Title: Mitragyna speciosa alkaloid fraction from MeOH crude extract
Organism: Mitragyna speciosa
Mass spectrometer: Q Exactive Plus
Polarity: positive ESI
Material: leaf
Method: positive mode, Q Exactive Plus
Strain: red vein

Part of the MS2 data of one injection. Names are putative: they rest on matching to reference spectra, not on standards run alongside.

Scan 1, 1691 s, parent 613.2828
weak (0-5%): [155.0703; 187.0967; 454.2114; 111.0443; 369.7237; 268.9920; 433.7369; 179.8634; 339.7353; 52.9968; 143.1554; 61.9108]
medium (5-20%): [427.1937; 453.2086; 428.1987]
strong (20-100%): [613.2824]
Likely formula C28H46O13 ([M+Na]+, ion C28H46NaO13+). Another ion of the same compound would help confirm this. Estimated probability 0.92.

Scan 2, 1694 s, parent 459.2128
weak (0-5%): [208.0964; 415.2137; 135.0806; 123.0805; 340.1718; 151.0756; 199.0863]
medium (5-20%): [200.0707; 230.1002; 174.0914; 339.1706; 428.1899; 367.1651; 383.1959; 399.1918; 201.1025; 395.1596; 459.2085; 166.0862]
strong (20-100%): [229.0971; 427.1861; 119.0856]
Assigned ions: 427.1861 C23H27N2O6+, 229.0971 C13H13N2O2+, 119.0856 C9H11+. Likely formula C24H30N2O7 ([M+H]+, ion C24H31N2O7+). Class: Indoles and derivatives. Estimated probability 0.99.

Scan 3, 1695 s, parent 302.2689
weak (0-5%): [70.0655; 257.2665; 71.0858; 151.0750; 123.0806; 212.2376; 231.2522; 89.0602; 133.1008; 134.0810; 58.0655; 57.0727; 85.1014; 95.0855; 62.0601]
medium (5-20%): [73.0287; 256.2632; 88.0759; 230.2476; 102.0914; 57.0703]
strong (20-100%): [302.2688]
Fragments: 256.2632 C16H34NO+, 230.2476 C14H32NO+, 102.0914 C5H12NO+, 88.0759 C4H10NO+, 73.0287 C3H5O2+, 57.0703 C4H9+. Likely formula C17H35NO3 ([M+H]+, ion C17H36NO3+). Estimated probability 0.74.

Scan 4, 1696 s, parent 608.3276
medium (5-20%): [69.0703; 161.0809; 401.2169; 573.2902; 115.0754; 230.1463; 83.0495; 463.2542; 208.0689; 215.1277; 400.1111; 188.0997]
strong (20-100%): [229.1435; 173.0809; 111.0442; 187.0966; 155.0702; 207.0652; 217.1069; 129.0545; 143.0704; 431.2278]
Likely formula C28H46O13 ([M+NH4]+, ion C28H50NO13+). Class: Carboxylic acids and derivatives. Estimated probability 0.96.

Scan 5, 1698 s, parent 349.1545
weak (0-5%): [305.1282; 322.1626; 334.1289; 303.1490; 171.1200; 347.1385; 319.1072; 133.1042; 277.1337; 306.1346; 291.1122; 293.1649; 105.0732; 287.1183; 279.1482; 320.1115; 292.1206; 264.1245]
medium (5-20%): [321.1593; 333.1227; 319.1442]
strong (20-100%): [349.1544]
Likely formula C21H20N2O3 ([M+H]+, ion C21H21N2O3+). Estimated probability 0.94.

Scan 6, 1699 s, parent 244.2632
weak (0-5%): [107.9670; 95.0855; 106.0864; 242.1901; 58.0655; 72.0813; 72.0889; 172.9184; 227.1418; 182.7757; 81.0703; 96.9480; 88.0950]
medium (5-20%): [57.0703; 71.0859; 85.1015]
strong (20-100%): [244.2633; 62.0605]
The ion is C15H34NO+. Estimated probability 1.00.

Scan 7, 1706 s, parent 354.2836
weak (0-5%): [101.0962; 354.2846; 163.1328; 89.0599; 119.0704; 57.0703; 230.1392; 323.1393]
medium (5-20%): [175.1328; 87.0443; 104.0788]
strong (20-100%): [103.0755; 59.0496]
Fragment formulas: 175.1328 C9H19O3+, 103.0755 C5H11O2+, 101.0962 C6H13O+, 87.0443 C4H7O2+, 59.0496 C3H7O+. Likely formula C17H36O6 ([M+NH4]+, ion C17H40NO6+). Estimated probability 0.94.
Candidates for C17H36O6 [M+NH4]+, with the chance of each: CCCCOCCOCCOCOCCOCCOCCCC, p=0.42; not listed, p=0.58

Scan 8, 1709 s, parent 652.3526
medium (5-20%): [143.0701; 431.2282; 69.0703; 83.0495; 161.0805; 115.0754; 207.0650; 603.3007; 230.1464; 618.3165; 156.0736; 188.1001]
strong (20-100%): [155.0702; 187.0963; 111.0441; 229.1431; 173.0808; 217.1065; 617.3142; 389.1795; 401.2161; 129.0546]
Assigned ions: 229.1431 C12H21O4+, 217.1065 C10H17O5+, 187.0963 C9H15O4+, 173.0808 C8H13O4+, 155.0702 C8H11O3+, 111.0441 C6H7O2+. Likely formula C30H50O14 ([M+NH4]+, ion C30H54NO14+). Estimated probability 0.96.

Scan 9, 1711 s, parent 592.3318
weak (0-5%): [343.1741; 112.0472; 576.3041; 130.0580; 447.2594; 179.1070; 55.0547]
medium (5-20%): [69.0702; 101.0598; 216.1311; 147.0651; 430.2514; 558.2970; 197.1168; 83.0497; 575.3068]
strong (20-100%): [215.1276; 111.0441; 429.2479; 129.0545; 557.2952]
Likely formula C28H46O12 ([M+NH4]+, ion C28H50NO12+). Estimated probability 0.91.
Candidates for C28H46O12 [M+NH4]+, with the chance of each: CC(C)(COC(=O)CCCCC(=O)O)COC(=O)CCCCC(=O)OCC(C)(C)COC(=O)CCCCC(=O)O (in silico), p=0.22; not listed, p=0.78

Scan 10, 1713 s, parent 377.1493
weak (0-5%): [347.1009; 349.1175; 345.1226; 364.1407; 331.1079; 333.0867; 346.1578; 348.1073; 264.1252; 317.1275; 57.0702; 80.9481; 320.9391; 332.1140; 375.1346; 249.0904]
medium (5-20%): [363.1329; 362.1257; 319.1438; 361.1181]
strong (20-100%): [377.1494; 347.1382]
The ion is C22H21N2O4+. Another ion of the same compound would help confirm this. Estimated probability 0.91.

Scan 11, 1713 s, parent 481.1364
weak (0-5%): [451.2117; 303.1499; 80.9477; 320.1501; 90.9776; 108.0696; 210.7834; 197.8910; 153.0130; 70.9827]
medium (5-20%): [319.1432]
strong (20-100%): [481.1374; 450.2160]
Unassigned.

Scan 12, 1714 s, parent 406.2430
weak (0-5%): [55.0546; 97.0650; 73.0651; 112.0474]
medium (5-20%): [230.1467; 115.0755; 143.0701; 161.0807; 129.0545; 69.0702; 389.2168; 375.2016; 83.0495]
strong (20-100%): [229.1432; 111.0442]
Peaks explained: 229.1432 C12H21O4+, 115.0755 C6H11O2+, 111.0442 C6H7O2+. Likely formula C19H32O8 ([M+NH4]+, ion C19H36NO8+). Estimated probability 0.97.
Candidates for C19H32O8 [M+NH4]+, with the chance of each: COC(=O)CCCCC(=O)OCC(C)(C)COC(=O)CCCCC(=O)OC (in silico), p=0.12; not listed, p=0.88

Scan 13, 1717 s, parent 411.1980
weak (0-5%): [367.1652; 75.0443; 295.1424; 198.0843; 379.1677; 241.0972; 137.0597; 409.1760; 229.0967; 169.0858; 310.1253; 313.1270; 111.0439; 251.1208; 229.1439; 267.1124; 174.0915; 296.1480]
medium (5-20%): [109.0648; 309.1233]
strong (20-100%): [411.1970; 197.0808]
Likely formula C19H32O8 ([M+Na]+, ion C19H32NaO8+). Another ion of the same compound would help confirm this. Estimated probability 0.91.

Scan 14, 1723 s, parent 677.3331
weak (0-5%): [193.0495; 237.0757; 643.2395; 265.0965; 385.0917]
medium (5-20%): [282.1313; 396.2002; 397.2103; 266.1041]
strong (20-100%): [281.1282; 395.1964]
Unknown.

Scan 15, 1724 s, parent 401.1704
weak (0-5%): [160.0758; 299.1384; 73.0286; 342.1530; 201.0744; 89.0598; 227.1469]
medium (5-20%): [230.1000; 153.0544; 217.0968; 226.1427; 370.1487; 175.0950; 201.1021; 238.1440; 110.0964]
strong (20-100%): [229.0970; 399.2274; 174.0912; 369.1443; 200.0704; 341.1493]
Fragment formulas: 369.1443 C20H21N2O5+, 341.1493 C19H21N2O4+, 229.0970 C13H13N2O2+, 200.0704 C12H10NO2+, 174.0912 C11H12NO+, 153.0544 C8H9O3+. Likely formula C21H24N2O6 ([M+H]+, ion C21H25N2O6+). Estimated probability 0.97.

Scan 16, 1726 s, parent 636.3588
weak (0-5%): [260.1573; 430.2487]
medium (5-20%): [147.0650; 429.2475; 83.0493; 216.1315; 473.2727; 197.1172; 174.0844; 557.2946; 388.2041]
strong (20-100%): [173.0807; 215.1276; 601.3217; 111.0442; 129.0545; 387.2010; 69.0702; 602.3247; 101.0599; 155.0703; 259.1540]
Likely formula C30H50O13 ([M+NH4]+, ion C30H54NO13+). Class: Carboxylic acids and derivatives. Estimated probability 0.99.

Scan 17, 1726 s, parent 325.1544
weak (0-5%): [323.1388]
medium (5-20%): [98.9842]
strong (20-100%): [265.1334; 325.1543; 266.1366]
The ion is C19H21N2O3+. Estimated probability 0.92.

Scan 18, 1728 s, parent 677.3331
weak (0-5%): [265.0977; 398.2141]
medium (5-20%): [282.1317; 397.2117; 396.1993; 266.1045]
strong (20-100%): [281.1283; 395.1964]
No confident match or formula.

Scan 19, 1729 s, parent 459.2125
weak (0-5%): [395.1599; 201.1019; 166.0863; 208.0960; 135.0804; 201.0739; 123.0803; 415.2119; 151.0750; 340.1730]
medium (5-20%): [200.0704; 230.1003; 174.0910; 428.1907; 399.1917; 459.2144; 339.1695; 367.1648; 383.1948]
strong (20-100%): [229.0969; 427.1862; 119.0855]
Peaks explained: 427.1862 C23H27N2O6+, 229.0969 C13H13N2O2+, 200.0704 C12H10NO2+, 119.0855 C9H11+. Likely formula C24H30N2O7 ([M+H]+, ion C24H31N2O7+). Estimated probability 0.99.

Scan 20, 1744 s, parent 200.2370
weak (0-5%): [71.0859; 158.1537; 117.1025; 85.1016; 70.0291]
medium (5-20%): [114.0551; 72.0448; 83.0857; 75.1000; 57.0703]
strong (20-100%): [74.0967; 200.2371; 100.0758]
Peaks explained: 83.0857 C6H11+, 74.0967 C4H12N+. The ion is C13H30N+. Class: Organonitrogen compounds. Estimated probability 0.99.

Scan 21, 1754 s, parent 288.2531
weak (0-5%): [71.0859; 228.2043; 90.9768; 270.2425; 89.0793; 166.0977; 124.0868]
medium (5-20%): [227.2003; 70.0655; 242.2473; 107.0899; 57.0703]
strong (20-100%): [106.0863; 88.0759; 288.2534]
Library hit: Lauryl diethanolamide; C16H33NO3; [M+H]+; C(CCCCCCCCCC)C(=O)N(CCO)CCO. Chain isomers are possible.

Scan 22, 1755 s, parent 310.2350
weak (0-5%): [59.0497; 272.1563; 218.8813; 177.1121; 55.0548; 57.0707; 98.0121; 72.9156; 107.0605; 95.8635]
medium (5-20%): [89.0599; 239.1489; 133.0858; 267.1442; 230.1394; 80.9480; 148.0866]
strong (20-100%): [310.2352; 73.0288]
Lauryl diethanolamide, CCCCCCCCCCCC(=O)N(CCO)CCO or a close isomer (C16H33NO3, [M+Na]+). Class: Fatty Acyls. Another ion of the same compound would help confirm this. Estimated probability 0.92.

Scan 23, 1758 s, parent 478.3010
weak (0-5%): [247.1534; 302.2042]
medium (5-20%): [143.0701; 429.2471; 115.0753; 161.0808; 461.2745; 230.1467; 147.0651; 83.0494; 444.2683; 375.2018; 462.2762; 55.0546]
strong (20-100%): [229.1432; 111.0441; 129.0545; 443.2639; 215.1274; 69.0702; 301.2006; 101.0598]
Fragment formulas: 229.1432 C12H21O4+, 129.0545 C6H9O3+, 111.0441 C6H7O2+. Likely formula C23H40O9 ([M+NH4]+, ion C23H44NO9+). Estimated probability 0.96.

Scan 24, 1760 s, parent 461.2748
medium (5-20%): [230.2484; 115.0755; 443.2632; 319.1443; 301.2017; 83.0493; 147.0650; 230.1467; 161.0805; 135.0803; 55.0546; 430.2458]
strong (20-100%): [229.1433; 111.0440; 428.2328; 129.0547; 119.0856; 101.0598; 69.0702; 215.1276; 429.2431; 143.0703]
The ion is C23H41O9+. Another ion of the same compound would help confirm this. Estimated probability 0.91.

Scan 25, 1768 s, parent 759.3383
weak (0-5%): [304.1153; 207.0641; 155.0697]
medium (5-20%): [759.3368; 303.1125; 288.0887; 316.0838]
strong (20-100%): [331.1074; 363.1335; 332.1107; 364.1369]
No confident match or formula.
